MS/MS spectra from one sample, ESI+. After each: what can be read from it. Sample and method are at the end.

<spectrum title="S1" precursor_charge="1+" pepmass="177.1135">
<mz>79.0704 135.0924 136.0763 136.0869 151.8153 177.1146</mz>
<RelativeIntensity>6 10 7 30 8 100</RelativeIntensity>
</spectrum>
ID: Composition C9H13N4+; not identified further. Estimated probability 0.92. Elutes at 714 s.
Assigned peaks: m/z 135.0924 C8H11N2+; m/z 136.0869 C7H10N3+; m/z 177.1146 C9H13N4+ (precursor)

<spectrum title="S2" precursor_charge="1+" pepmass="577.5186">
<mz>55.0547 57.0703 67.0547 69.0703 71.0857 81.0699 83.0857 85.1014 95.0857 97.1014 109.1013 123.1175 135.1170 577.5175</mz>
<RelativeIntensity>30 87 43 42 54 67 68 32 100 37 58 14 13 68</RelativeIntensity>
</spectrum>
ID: Best ion formula, uncertain: C37H69O4+. Elutes at 224 s.
Assigned peaks: m/z 55.0547 C4H7+; m/z 57.0703 C4H9+; m/z 67.0547 C5H7+; m/z 69.0703 C5H9+; m/z 71.0857 C5H11+; m/z 81.0699 C6H9+; m/z 83.0857 C6H11+; m/z 85.1014 C6H13+; m/z 95.0857 C7H11+; m/z 97.1014 C7H13+; m/z 109.1013 C8H13+; m/z 123.1175 C9H15+; m/z 135.1170 C10H15+; m/z 577.5175 C37H69O4+ (precursor)

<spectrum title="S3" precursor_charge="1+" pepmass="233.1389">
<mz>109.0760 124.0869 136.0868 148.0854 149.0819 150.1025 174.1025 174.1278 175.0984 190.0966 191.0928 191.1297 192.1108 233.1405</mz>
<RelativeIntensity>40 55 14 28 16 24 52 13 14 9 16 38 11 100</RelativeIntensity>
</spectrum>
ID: Best ion formula, uncertain: C12H17N4O+. Estimated probability 0.78. Elutes at 829 s.
Assigned peaks: m/z 109.0760 C6H9N2+; m/z 124.0869 C6H10N3+; m/z 136.0868 C7H10N3+; m/z 149.0819 C7H9N4+; m/z 150.1025 C8H12N3+; m/z 174.1025 C10H12N3+; m/z 175.0984 C9H11N4+; m/z 190.0966 C10H12N3O+; m/z 191.0928 C9H11N4O+; m/z 191.1297 C10H15N4+; m/z 233.1405 C12H17N4O+ (precursor)

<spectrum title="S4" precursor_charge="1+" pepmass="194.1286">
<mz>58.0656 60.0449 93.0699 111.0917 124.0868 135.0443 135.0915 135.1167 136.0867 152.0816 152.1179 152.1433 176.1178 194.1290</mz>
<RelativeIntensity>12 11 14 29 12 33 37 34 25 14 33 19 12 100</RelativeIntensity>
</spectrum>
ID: C10H16N3O+; most likely C10H15N3O as [M+H]+. No structure assigned. Estimated probability 0.83. Elutes at 829 s.
Assigned peaks: m/z 58.0656 C3H8N+; m/z 60.0449 C2H6NO+; m/z 93.0699 C7H9+; m/z 111.0917 C6H11N2+; m/z 124.0868 C6H10N3+; m/z 135.0915 C8H11N2+; m/z 136.0867 C7H10N3+; m/z 152.0816 C7H10N3O+; m/z 152.1179 C8H14N3+; m/z 176.1178 C10H14N3+; m/z 194.1290 C10H16N3O+ (precursor)

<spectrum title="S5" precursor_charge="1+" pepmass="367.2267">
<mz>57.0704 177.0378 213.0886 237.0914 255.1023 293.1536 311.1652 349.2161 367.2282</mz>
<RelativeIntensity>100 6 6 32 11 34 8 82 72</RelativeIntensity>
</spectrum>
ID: Composition C24H31O3+; not identified further. Estimated probability 0.99. Elutes at 648 s.
Assigned peaks: m/z 57.0704 C4H9+; m/z 237.0914 C16H13O2+; m/z 255.1023 C16H15O3+; m/z 293.1536 C20H21O2+; m/z 311.1652 C20H23O3+; m/z 349.2161 C24H29O2+; m/z 367.2282 C24H31O3+ (precursor)

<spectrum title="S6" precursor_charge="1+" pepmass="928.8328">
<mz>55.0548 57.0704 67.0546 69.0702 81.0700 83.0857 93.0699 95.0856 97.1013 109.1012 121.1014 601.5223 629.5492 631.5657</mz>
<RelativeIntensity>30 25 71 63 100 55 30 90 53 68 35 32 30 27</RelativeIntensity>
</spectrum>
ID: Level 3: TG 56:4 | C59H106O6 | [M+NH4]+. Elutes at 686 s.
Assigned peaks: m/z 55.0548 C4H7+; m/z 57.0704 C4H9+; m/z 67.0546 C5H7+; m/z 69.0702 C5H9+; m/z 81.0700 C6H9+; m/z 83.0857 C6H11+; m/z 93.0699 C7H9+; m/z 95.0856 C7H11+; m/z 97.1013 C7H13+; m/z 109.1012 C8H13+; m/z 121.1014 C9H13+; m/z 601.5223 C39H69O4+; m/z 629.5492 C41H73O4+; m/z 631.5657 C41H75O4+

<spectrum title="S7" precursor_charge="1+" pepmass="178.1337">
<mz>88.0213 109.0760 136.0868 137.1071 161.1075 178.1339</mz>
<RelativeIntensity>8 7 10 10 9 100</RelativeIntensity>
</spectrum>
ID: Best ion formula, uncertain: C10H16N3+. Estimated probability 0.78. Elutes at 329 s.
Assigned peaks: m/z 109.0760 C6H9N2+; m/z 136.0868 C7H10N3+; m/z 137.1071 C8H13N2+; m/z 161.1075 C10H13N2+; m/z 178.1339 C10H16N3+ (precursor)

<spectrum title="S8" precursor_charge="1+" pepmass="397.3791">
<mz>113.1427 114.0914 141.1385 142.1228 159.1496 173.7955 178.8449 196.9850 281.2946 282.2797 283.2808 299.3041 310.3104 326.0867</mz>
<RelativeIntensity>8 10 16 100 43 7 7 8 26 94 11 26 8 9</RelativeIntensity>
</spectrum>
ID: C24H49N2O2+; most likely C24H48N2O2 as [M+H]+. No structure assigned. Class: Fatty Acyls. Estimated probability 0.98. Elutes at 650 s.
Assigned peaks: m/z 114.0914 C6H12NO+; m/z 141.1385 C8H17N2+; m/z 142.1228 C8H16NO+; m/z 159.1496 C8H19N2O+; m/z 281.2946 C18H37N2+; m/z 282.2797 C18H36NO+; m/z 299.3041 C18H39N2O+; m/z 310.3104 C20H40NO+
Chance of each structure for C24H48N2O2 [M+H]+: CCCCCCCCCCCCCCCC(=O)NCCNC(=O)CCCCC (in silico) 0.13; other 0.87

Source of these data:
Acquired on: Q Exactive
Sample: run type: blank
Study: ABX 3D Mouse Plates 22-28
